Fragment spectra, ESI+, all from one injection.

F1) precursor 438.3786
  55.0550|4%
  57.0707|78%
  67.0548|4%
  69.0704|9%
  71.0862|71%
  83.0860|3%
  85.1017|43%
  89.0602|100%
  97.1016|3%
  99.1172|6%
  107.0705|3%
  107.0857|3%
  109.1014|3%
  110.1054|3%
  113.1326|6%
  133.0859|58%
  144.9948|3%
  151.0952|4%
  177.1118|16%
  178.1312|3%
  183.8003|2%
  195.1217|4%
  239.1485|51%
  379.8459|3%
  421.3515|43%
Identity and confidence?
Likely formula C23H48O6 ([M+NH4]+, ion C23H52NO6+). Class: Organooxygen compounds. Confidence 0.99. Energy setting: 27.5.
Annotated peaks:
m/z 57.0707 C4H9+
m/z 67.0548 C5H7+
m/z 69.0704 C5H9+
m/z 71.0862 C5H11+
m/z 85.1017 C6H13+
m/z 99.1172 C7H15+
m/z 113.1326 C8H17+
m/z 239.1485 C10H23O6+
Ranked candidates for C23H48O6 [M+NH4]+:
2-[2-[2-[2-(2-tridecoxyethoxy)ethoxy]ethoxy]ethoxy]ethanol, CCCCCCCCCCCCCOCCOCCOCCOCCOCCO, p=0.30
not listed, p=0.70

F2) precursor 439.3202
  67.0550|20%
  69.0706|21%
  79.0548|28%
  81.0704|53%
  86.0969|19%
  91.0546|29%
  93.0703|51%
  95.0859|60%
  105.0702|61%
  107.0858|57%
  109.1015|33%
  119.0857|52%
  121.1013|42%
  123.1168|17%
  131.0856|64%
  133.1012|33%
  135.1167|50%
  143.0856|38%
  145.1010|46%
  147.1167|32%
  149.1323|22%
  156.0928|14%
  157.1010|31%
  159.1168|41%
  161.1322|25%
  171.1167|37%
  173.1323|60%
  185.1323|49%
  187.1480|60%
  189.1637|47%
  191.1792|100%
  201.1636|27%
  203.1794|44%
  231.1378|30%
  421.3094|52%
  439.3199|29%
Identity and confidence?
Level 4: C29H43O3+. Energy setting: 27.5.
Annotated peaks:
m/z 67.0550 C5H7+
m/z 69.0706 C5H9+
m/z 79.0548 C6H7+
m/z 81.0704 C6H9+
m/z 91.0546 C7H7+
m/z 93.0703 C7H9+
m/z 95.0859 C7H11+
m/z 105.0702 C8H9+
m/z 107.0858 C8H11+
m/z 109.1015 C8H13+
m/z 119.0857 C9H11+
m/z 121.1013 C9H13+
m/z 123.1168 C9H15+
m/z 131.0856 C10H11+
m/z 133.1012 C10H13+
m/z 135.1167 C10H15+
m/z 143.0856 C11H11+
m/z 145.1010 C11H13+
m/z 147.1167 C11H15+
m/z 149.1323 C11H17+
m/z 156.0928 C12H12+•
m/z 157.1010 C12H13+
m/z 159.1168 C12H15+
m/z 161.1322 C12H17+
m/z 171.1167 C13H15+
m/z 173.1323 C13H17+
m/z 185.1323 C14H17+
m/z 187.1480 C14H19+
m/z 189.1637 C14H21+
m/z 191.1792 C14H23+
m/z 201.1636 C15H21+
m/z 203.1794 C15H23+
m/z 231.1378 C15H19O2+
m/z 421.3094 C29H41O2+ (H2O lost)
m/z 439.3199 precursor

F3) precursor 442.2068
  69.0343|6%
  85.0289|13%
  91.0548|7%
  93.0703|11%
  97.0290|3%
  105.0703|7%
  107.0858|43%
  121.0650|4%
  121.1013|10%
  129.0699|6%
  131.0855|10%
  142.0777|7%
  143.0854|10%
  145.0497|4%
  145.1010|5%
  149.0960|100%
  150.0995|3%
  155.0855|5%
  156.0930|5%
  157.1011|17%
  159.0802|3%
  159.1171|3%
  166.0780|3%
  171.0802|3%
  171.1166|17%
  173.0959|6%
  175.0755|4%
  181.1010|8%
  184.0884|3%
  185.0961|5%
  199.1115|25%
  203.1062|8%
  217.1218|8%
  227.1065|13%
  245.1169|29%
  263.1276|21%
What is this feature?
Likely formula C21H28O9 ([M+NH4]+, ion C21H32NO9+). Confidence 0.99. Energy setting: 27.5.
Annotated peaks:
m/z 69.0343 C4H5O+
m/z 85.0289 C4H5O2+
m/z 91.0548 C7H7+
m/z 93.0703 C7H9+
m/z 105.0703 C8H9+
m/z 107.0858 C8H11+
m/z 121.0650 C8H9O+
m/z 121.1013 C9H13+
m/z 129.0699 C10H9+
m/z 131.0855 C10H11+
m/z 143.0854 C11H11+
m/z 145.1010 C11H13+
m/z 149.0960 C10H13O+
m/z 155.0855 C12H11+
m/z 157.1011 C12H13+
m/z 171.1166 C13H15+
m/z 173.0959 C12H13O+
m/z 181.1010 C14H13+
m/z 185.0961 C13H13O+
m/z 199.1115 C14H15O+
m/z 203.1062 C13H15O2+
m/z 217.1218 C14H17O2+
m/z 227.1065 C15H15O2+
m/z 245.1169 C15H17O3+
m/z 263.1276 C15H19O4+

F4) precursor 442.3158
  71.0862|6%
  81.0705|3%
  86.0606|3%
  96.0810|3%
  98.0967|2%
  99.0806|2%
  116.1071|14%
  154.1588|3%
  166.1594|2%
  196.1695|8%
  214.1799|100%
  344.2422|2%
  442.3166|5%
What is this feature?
Likely formula C24H43NO6 ([M+H]+, ion C24H44NO6+). Confidence 0.81. Energy setting: 27.5.
Annotated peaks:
m/z 71.0862 C5H11+
m/z 116.1071 C6H14NO+
m/z 196.1695 C12H22NO+
m/z 214.1799 C12H24NO2+
m/z 442.3166 precursor

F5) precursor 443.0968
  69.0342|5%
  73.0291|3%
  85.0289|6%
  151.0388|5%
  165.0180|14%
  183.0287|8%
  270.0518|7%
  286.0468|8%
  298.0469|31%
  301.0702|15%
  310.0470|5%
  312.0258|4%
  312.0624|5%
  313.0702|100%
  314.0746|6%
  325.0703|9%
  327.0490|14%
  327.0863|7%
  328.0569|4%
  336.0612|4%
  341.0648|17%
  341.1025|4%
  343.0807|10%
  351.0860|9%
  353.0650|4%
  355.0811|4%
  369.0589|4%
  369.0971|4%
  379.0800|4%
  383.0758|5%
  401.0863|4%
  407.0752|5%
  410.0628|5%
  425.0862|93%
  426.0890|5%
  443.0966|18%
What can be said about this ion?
Likely formula C22H18O10 ([M+H]+, ion C22H19O10+). Confidence 0.95. Energy setting: 27.5.
Annotated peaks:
m/z 69.0342 C4H5O+
m/z 85.0289 C4H5O2+
m/z 151.0388 C8H7O3+
m/z 165.0180 C8H5O4+
m/z 183.0287 C8H7O5+
m/z 298.0469 C16H10O6+•
m/z 301.0702 C16H13O6+
m/z 313.0702 C17H13O6+
m/z 325.0703 C18H13O6+
m/z 327.0863 C18H15O6+
m/z 341.1025 C19H17O6+
m/z 343.0807 C18H15O7+
m/z 351.0860 C20H15O6+ (C2H4O4 lost)
m/z 353.0650 C19H13O7+ (C3H6O3 lost)
m/z 369.0971 C20H17O7+ (C2H2O3 lost)
m/z 383.0758 C20H15O8+ (C2H4O2 lost)
m/z 425.0862 C22H17O9+ (H2O lost)
m/z 443.0966 precursor

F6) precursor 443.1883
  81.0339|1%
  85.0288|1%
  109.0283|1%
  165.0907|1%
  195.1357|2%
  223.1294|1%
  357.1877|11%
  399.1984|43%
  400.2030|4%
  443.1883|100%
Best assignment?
Likely formula C19H32O10 ([M+Na]+, ion C19H32NaO10+). Confidence 0.96. Energy setting: 27.5.
Annotated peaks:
m/z 195.1357 C10H20NaO2+
m/z 357.1877 C16H30NaO7+ (C3H2O3 lost)
m/z 399.1984 C18H32NaO8+ (CO2 lost)
m/z 443.1883 precursor

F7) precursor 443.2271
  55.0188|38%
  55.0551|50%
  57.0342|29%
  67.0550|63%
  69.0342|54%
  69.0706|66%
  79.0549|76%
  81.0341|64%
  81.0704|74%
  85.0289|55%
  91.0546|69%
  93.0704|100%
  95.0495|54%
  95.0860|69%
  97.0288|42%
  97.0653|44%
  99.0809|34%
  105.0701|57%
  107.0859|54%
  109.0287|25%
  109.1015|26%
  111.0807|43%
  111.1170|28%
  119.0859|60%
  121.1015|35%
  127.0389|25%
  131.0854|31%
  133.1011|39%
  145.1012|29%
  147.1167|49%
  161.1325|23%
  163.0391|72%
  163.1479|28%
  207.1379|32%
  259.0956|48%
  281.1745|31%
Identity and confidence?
Composition C22H35O9+; not identified further. Confidence 0.98. Energy setting: 27.5.
Annotated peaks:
m/z 55.0188 C3H3O+
m/z 55.0551 C4H7+
m/z 57.0342 C3H5O+
m/z 67.0550 C5H7+
m/z 69.0342 C4H5O+
m/z 69.0706 C5H9+
m/z 79.0549 C6H7+
m/z 81.0341 C5H5O+
m/z 81.0704 C6H9+
m/z 85.0289 C4H5O2+
m/z 91.0546 C7H7+
m/z 93.0704 C7H9+
m/z 95.0495 C6H7O+
m/z 95.0860 C7H11+
m/z 97.0288 C5H5O2+
m/z 97.0653 C6H9O+
m/z 99.0809 C6H11O+
m/z 105.0701 C8H9+
m/z 107.0859 C8H11+
m/z 109.0287 C6H5O2+
m/z 109.1015 C8H13+
m/z 111.0807 C7H11O+
m/z 111.1170 C8H15+
m/z 119.0859 C9H11+
m/z 121.1015 C9H13+
m/z 127.0389 C6H7O3+
m/z 131.0854 C10H11+
m/z 133.1011 C10H13+
m/z 145.1012 C11H13+
m/z 147.1167 C11H15+
m/z 161.1325 C12H17+
m/z 163.0391 C9H7O3+
m/z 163.1479 C12H19+
m/z 207.1379 C13H19O2+
m/z 281.1745 C16H25O4+

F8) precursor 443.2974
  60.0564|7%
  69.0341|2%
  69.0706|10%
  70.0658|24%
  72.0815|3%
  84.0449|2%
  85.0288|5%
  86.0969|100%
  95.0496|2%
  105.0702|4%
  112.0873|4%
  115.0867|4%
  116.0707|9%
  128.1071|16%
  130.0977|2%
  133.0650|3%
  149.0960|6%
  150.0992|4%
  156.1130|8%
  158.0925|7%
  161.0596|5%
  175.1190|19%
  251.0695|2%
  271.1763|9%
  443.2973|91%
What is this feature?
Likely formula C20H38N6O5 ([M+H]+, ion C20H39N6O5+). Confidence 0.97. Energy setting: 27.5.
Annotated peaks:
m/z 69.0706 C5H9+
m/z 70.0658 C4H8N+
m/z 85.0288 C4H5O2+
m/z 86.0969 C5H12N+
m/z 116.0707 C5H10NO2+
m/z 128.1071 C7H14NO+
m/z 149.0960 C10H13O+
m/z 156.1130 C7H14N3O+
m/z 158.0925 C6H12N3O2+
m/z 161.0596 C10H9O2+
m/z 175.1190 C6H15N4O2+
m/z 271.1763 C12H23N4O3+
m/z 443.2973 precursor
Ranked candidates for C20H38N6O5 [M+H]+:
Leupeptin acid, CC(=O)NC(CC(C)C)C(=O)NC(CC(C)C)C(=O)NC(CCCN=C(N)N)C(=O)O, p=0.30
not listed, p=0.70

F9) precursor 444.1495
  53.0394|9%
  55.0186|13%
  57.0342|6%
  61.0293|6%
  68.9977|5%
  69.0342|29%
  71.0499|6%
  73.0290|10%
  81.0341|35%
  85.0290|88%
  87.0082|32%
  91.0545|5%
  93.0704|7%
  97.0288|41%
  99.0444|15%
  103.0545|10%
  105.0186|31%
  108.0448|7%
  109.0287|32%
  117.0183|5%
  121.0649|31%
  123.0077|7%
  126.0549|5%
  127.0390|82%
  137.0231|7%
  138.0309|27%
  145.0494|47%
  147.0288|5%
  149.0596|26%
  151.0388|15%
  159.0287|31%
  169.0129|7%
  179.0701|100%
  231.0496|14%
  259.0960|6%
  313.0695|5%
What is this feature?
Likely formula C19H22O11 ([M+NH4]+, ion C19H26NO11+). Confidence 0.81. Energy setting: 27.5.
Annotated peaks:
m/z 53.0394 C4H5+
m/z 55.0186 C3H3O+
m/z 57.0342 C3H5O+
m/z 61.0293 C2H5O2+
m/z 68.9977 C3HO2+
m/z 69.0342 C4H5O+
m/z 71.0499 C4H7O+
m/z 73.0290 C3H5O2+
m/z 81.0341 C5H5O+
m/z 85.0290 C4H5O2+
m/z 87.0082 C3H3O3+
m/z 91.0545 C7H7+
m/z 93.0704 C7H9+
m/z 97.0288 C5H5O2+
m/z 99.0444 C5H7O2+
m/z 103.0545 C8H7+
m/z 105.0186 C3H5O4+
m/z 109.0287 C6H5O2+
m/z 117.0183 C4H5O4+
m/z 121.0649 C8H9O+
m/z 127.0390 C6H7O3+
m/z 137.0231 C7H5O3+
m/z 138.0309 C7H6O3+•
m/z 145.0494 C6H9O4+
m/z 147.0288 C5H7O5+
m/z 149.0596 C9H9O2+
m/z 151.0388 C8H7O3+
m/z 159.0287 C6H7O5+
m/z 169.0129 C7H5O5+
m/z 179.0701 C10H11O3+
m/z 231.0496 C9H11O7+
m/z 259.0960 C15H15O4+

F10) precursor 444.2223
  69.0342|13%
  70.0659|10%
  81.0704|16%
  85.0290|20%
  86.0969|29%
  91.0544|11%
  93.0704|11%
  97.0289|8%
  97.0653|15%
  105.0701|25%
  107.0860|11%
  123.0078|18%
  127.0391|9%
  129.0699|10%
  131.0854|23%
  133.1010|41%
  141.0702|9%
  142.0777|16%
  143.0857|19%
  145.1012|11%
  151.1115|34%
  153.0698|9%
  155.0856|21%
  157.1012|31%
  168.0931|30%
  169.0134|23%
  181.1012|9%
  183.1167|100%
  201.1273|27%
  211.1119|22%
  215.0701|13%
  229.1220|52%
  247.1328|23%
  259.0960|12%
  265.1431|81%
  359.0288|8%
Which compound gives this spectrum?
Composition C21H34NO9+; not identified further. Class: Prenol lipids. Confidence 1.00. Energy setting: 27.5.
Annotated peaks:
m/z 69.0342 C4H5O+
m/z 81.0704 C6H9+
m/z 85.0290 C4H5O2+
m/z 91.0544 C7H7+
m/z 93.0704 C7H9+
m/z 97.0289 C5H5O2+
m/z 97.0653 C6H9O+
m/z 105.0701 C8H9+
m/z 107.0860 C8H11+
m/z 127.0391 C6H7O3+
m/z 129.0699 C10H9+
m/z 131.0854 C10H11+
m/z 133.1010 C10H13+
m/z 141.0702 C11H9+
m/z 142.0777 C11H10+•
m/z 143.0857 C11H11+
m/z 145.1012 C11H13+
m/z 151.1115 C10H15O+
m/z 153.0698 C12H9+
m/z 155.0856 C12H11+
m/z 157.1012 C12H13+
m/z 168.0931 C13H12+•
m/z 169.0134 C7H5O5+
m/z 181.1012 C14H13+
m/z 183.1167 C14H15+
m/z 201.1273 C14H17O+
m/z 211.1119 C15H15O+
m/z 215.0701 C13H11O3+
m/z 229.1220 C15H17O2+
m/z 247.1328 C15H19O3+
m/z 265.1431 C15H21O4+

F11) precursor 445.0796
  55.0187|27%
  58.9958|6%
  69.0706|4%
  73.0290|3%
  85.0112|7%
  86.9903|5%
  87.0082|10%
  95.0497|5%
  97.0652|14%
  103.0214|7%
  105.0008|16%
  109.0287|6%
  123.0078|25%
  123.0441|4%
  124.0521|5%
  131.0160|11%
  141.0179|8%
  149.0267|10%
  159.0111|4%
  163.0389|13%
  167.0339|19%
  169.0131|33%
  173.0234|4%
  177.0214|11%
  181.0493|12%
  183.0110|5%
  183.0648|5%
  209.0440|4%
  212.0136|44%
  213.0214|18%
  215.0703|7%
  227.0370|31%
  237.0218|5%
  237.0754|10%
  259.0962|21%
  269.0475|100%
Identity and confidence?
Level 4: C18H20O11S | [M+H]+. Energy setting: 27.5.
Annotated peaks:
m/z 55.0187 C3H3O+
m/z 58.9958 C2H3S+
m/z 85.0112 C4H5S+
m/z 86.9903 C3H3OS+
m/z 87.0082 C3H3O3+
m/z 95.0497 C6H7O+
m/z 97.0652 C6H9O+
m/z 103.0214 C4H7OS+
m/z 105.0008 C3H5O2S+
m/z 109.0287 C6H5O2+
m/z 131.0160 C5H7O2S+
m/z 141.0179 C6H5O4+
m/z 149.0267 C5H9O3S+
m/z 159.0111 C6H7O3S+
m/z 163.0389 C9H7O3+
m/z 167.0339 C8H7O4+
m/z 169.0131 C7H5O5+
m/z 177.0214 C6H9O4S+
m/z 181.0493 C9H9O4+
m/z 183.0110 C8H7O3S+
m/z 183.0648 C9H11O4+
m/z 209.0440 C10H9O5+
m/z 212.0136 C9H8O4S+•
m/z 213.0214 C9H9O4S+
m/z 215.0703 C13H11O3+
m/z 227.0370 C10H11O4S+
m/z 237.0218 C11H9O4S+
m/z 237.0754 C12H13O5+
m/z 259.0962 C15H15O4+
m/z 269.0475 C12H13O5S+

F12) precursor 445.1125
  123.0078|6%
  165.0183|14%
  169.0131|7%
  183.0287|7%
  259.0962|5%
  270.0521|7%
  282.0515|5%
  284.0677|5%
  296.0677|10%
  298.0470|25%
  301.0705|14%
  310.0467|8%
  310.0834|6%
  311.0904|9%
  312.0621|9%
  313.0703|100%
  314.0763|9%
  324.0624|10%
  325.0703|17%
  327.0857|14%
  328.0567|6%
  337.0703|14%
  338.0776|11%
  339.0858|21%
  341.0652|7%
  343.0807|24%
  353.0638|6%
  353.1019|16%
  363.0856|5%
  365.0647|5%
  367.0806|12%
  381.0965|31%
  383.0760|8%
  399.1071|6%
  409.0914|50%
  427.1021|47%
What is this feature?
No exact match. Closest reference: Isoscoparin, COc1cc(-c2cc(=O)c3c(O)c(C4OC(CO)C(O)C(O)C4O)c(O)cc3o2)ccc1O ([M+H]+ 463.1235), shifted by -18.0106 (-H2O). That gives C22H21O10+. The formula is firmer than the structure. Energy setting: 27.5.
Annotated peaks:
m/z 165.0183 C8H5O4+
m/z 183.0287 C8H7O5+
m/z 298.0470 C16H10O6+•
m/z 301.0705 C16H13O6+
m/z 313.0703 C17H13O6+
m/z 324.0624 C18H12O6+•
m/z 325.0703 C18H13O6+
m/z 337.0703 C19H13O6+
m/z 339.0858 C19H15O6+
m/z 343.0807 C18H15O7+
m/z 353.1019 C20H17O6+ (C2H4O4 lost)
m/z 367.0806 C20H15O7+ (C2H6O3 lost)
m/z 381.0965 C21H17O7+ (CH2O2 + H2O lost)
m/z 409.0914 C22H17O8+ (2 H2O lost)
m/z 427.1021 C22H19O9+ (H2O lost)

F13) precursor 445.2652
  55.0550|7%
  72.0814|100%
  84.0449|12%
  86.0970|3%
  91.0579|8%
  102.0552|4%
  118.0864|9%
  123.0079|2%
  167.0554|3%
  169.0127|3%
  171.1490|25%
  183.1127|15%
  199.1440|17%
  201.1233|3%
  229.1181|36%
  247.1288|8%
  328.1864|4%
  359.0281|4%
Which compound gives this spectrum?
Likely formula C20H36N4O7 ([M+H]+, ion C20H37N4O7+). Class: Polypeptides. Confidence 0.98. Energy setting: 27.5.
Annotated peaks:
m/z 55.0550 C4H7+
m/z 72.0814 C4H10N+
m/z 84.0449 C4H6NO+
m/z 118.0864 C5H12NO2+
m/z 171.1490 C9H19N2O+
m/z 183.1127 C9H15N2O2+
m/z 199.1440 C10H19N2O2+
m/z 229.1181 C10H17N2O4+
m/z 247.1288 C10H19N2O5+
m/z 328.1864 C15H26N3O5+
Ranked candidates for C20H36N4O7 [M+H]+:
CC(C)C(N)C(=O)NC(C(=O)NC(CCC(=O)O)C(=O)NC(C(=O)O)C(C)C)C(C)C (in silico), p=0.19
not listed, p=0.81

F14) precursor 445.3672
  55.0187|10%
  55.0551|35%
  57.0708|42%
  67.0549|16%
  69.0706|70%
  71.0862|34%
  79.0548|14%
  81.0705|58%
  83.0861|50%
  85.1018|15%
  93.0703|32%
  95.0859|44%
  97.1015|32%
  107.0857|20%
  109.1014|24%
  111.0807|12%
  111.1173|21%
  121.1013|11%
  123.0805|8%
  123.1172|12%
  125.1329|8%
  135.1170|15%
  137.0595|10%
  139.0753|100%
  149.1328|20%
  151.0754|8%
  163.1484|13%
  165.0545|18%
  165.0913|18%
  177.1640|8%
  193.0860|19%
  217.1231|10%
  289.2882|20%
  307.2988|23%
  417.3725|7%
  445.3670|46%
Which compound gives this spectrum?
Composition C29H49O3+; not identified further. Confidence 0.98. Energy setting: 27.5.
Annotated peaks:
m/z 55.0187 C3H3O+
m/z 55.0551 C4H7+
m/z 57.0708 C4H9+
m/z 67.0549 C5H7+
m/z 69.0706 C5H9+
m/z 71.0862 C5H11+
m/z 79.0548 C6H7+
m/z 81.0705 C6H9+
m/z 83.0861 C6H11+
m/z 85.1018 C6H13+
m/z 93.0703 C7H9+
m/z 95.0859 C7H11+
m/z 97.1015 C7H13+
m/z 107.0857 C8H11+
m/z 109.1014 C8H13+
m/z 111.0807 C7H11O+
m/z 111.1173 C8H15+
m/z 121.1013 C9H13+
m/z 123.0805 C8H11O+
m/z 123.1172 C9H15+
m/z 125.1329 C9H17+
m/z 135.1170 C10H15+
m/z 137.0595 C8H9O2+
m/z 139.0753 C8H11O2+
m/z 149.1328 C11H17+
m/z 151.0754 C9H11O2+
m/z 163.1484 C12H19+
m/z 165.0545 C9H9O3+
m/z 165.0913 C10H13O2+
m/z 177.1640 C13H21+
m/z 193.0860 C11H13O3+
m/z 217.1231 C14H17O2+
m/z 417.3725 C28H49O2+ (CO lost)
m/z 445.3670 precursor
Ranked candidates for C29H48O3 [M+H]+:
Cc1c(C)c2c(c(C=O)c1O)CCC(C)(CCCC(C)CCCC(C)CCCC(C)C)O2, p=0.08
CC(=CCC1=C(C)C(=O)C2(C)OC2(C)C1=O)CCCC(C)CCCC(C)CCCC(C)C, p=0.04
not listed, p=0.88

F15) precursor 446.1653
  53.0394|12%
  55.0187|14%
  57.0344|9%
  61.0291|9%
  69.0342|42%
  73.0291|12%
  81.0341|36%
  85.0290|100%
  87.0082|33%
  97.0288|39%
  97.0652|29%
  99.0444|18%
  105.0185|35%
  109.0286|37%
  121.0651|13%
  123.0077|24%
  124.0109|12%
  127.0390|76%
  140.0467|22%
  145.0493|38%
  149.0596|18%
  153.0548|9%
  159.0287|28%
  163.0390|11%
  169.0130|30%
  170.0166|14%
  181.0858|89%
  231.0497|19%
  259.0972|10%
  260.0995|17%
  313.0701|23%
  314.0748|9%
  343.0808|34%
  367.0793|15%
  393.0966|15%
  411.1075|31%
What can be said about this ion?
Likely formula C19H24O11 ([M+NH4]+, ion C19H28NO11+). Class: Organooxygen compounds. Confidence 0.94. Energy setting: 27.5.
Annotated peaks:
m/z 53.0394 C4H5+
m/z 55.0187 C3H3O+
m/z 57.0344 C3H5O+
m/z 61.0291 C2H5O2+
m/z 69.0342 C4H5O+
m/z 73.0291 C3H5O2+
m/z 81.0341 C5H5O+
m/z 85.0290 C4H5O2+
m/z 87.0082 C3H3O3+
m/z 97.0288 C5H5O2+
m/z 97.0652 C6H9O+
m/z 99.0444 C5H7O2+
m/z 105.0185 C3H5O4+
m/z 109.0286 C6H5O2+
m/z 121.0651 C8H9O+
m/z 127.0390 C6H7O3+
m/z 140.0467 C7H8O3+•
m/z 145.0493 C6H9O4+
m/z 149.0596 C9H9O2+
m/z 153.0548 C8H9O3+
m/z 159.0287 C6H7O5+
m/z 163.0390 C9H7O3+
m/z 169.0130 C7H5O5+
m/z 181.0858 C10H13O3+
m/z 231.0497 C9H11O7+
m/z 313.0701 C17H13O6+
m/z 343.0808 C18H15O7+
Ranked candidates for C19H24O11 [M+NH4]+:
C=CCc1cc(OC)c(O)c(OC2OC(COC(=O)CC(=O)O)C(O)C(O)C2O)c1 (in silico), p=0.11
not listed, p=0.89

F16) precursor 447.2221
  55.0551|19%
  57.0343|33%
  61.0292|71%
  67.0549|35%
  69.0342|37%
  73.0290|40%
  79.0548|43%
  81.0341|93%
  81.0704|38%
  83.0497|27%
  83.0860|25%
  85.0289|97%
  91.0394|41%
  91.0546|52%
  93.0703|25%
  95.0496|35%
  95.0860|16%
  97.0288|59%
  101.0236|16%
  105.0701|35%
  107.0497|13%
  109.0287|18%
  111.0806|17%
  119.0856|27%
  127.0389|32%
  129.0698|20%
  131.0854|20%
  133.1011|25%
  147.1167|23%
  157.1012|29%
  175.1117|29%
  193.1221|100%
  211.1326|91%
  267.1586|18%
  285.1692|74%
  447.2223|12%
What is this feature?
Composition C21H35O10+; not identified further. Confidence 0.99. Energy setting: 27.5.
Annotated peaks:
m/z 55.0551 C4H7+
m/z 57.0343 C3H5O+
m/z 61.0292 C2H5O2+
m/z 67.0549 C5H7+
m/z 69.0342 C4H5O+
m/z 73.0290 C3H5O2+
m/z 79.0548 C6H7+
m/z 81.0341 C5H5O+
m/z 81.0704 C6H9+
m/z 83.0497 C5H7O+
m/z 83.0860 C6H11+
m/z 85.0289 C4H5O2+
m/z 91.0394 C3H7O3+
m/z 91.0546 C7H7+
m/z 93.0703 C7H9+
m/z 95.0496 C6H7O+
m/z 95.0860 C7H11+
m/z 97.0288 C5H5O2+
m/z 101.0236 C4H5O3+
m/z 105.0701 C8H9+
m/z 107.0497 C7H7O+
m/z 109.0287 C6H5O2+
m/z 111.0806 C7H11O+
m/z 119.0856 C9H11+
m/z 127.0389 C6H7O3+
m/z 129.0698 C10H9+
m/z 131.0854 C10H11+
m/z 133.1011 C10H13+
m/z 147.1167 C11H15+
m/z 157.1012 C12H13+
m/z 175.1117 C12H15O+
m/z 193.1221 C12H17O2+
m/z 211.1326 C12H19O3+
m/z 267.1586 C15H23O4+
m/z 285.1692 C15H25O5+
m/z 447.2223 precursor

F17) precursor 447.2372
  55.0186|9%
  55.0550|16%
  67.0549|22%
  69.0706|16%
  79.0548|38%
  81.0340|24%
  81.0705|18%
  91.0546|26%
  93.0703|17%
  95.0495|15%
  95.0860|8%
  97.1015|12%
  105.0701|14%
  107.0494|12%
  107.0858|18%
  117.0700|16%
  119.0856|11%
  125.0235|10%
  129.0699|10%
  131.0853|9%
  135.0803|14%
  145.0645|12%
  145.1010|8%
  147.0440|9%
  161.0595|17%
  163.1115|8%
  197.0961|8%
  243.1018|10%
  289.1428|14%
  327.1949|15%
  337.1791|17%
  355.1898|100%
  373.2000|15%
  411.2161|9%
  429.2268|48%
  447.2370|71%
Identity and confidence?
Composition C25H35O7+; not identified further. Confidence 1.00. Energy setting: 27.5.
Annotated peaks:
m/z 55.0186 C3H3O+
m/z 55.0550 C4H7+
m/z 67.0549 C5H7+
m/z 69.0706 C5H9+
m/z 79.0548 C6H7+
m/z 81.0340 C5H5O+
m/z 81.0705 C6H9+
m/z 91.0546 C7H7+
m/z 93.0703 C7H9+
m/z 95.0495 C6H7O+
m/z 95.0860 C7H11+
m/z 97.1015 C7H13+
m/z 105.0701 C8H9+
m/z 107.0494 C7H7O+
m/z 107.0858 C8H11+
m/z 117.0700 C9H9+
m/z 119.0856 C9H11+
m/z 125.0235 C6H5O3+
m/z 129.0699 C10H9+
m/z 131.0853 C10H11+
m/z 135.0803 C9H11O+
m/z 145.0645 C10H9O+
m/z 145.1010 C11H13+
m/z 147.0440 C9H7O2+
m/z 161.0595 C10H9O2+
m/z 163.1115 C11H15O+
m/z 197.0961 C14H13O+
m/z 243.1018 C15H15O3+
m/z 327.1949 C21H27O3+
m/z 355.1898 C22H27O4+ (C3H8O3 lost)
m/z 411.2161 C25H31O5+ (2 H2O lost)
m/z 429.2268 C25H33O6+ (H2O lost)
m/z 447.2370 precursor

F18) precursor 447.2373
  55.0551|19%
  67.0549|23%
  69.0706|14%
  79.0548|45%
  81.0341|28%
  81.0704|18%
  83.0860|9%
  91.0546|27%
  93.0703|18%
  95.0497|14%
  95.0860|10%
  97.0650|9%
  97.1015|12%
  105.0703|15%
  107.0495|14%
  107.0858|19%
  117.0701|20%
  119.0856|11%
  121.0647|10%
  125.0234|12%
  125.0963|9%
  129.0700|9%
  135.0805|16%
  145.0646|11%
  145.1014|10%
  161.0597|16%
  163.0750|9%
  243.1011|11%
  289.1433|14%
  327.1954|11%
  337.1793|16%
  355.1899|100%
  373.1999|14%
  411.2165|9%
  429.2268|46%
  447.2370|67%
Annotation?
Composition C25H35O7+; not identified further. Confidence 1.00. Energy setting: 27.5.
Annotated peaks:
m/z 55.0551 C4H7+
m/z 67.0549 C5H7+
m/z 69.0706 C5H9+
m/z 79.0548 C6H7+
m/z 81.0341 C5H5O+
m/z 81.0704 C6H9+
m/z 83.0860 C6H11+
m/z 91.0546 C7H7+
m/z 93.0703 C7H9+
m/z 95.0497 C6H7O+
m/z 95.0860 C7H11+
m/z 97.0650 C6H9O+
m/z 97.1015 C7H13+
m/z 105.0703 C8H9+
m/z 107.0495 C7H7O+
m/z 107.0858 C8H11+
m/z 117.0701 C9H9+
m/z 119.0856 C9H11+
m/z 121.0647 C8H9O+
m/z 125.0234 C6H5O3+
m/z 125.0963 C8H13O+
m/z 129.0700 C10H9+
m/z 135.0805 C9H11O+
m/z 145.0646 C10H9O+
m/z 145.1014 C11H13+
m/z 161.0597 C10H9O2+
m/z 163.0750 C10H11O2+
m/z 243.1011 C15H15O3+
m/z 289.1433 C17H21O4+
m/z 327.1954 C21H27O3+
m/z 337.1793 C22H25O3+
m/z 355.1899 C22H27O4+ (C3H8O3 lost)
m/z 411.2165 C25H31O5+ (2 H2O lost)
m/z 429.2268 C25H33O6+ (H2O lost)
m/z 447.2370 precursor

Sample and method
Species named by the depositors: Oenanthe javanica
Instrument: Q Exactive
Data set: Reference metabolome of Oenanthe javanica, several tissues, redundant spectra removed
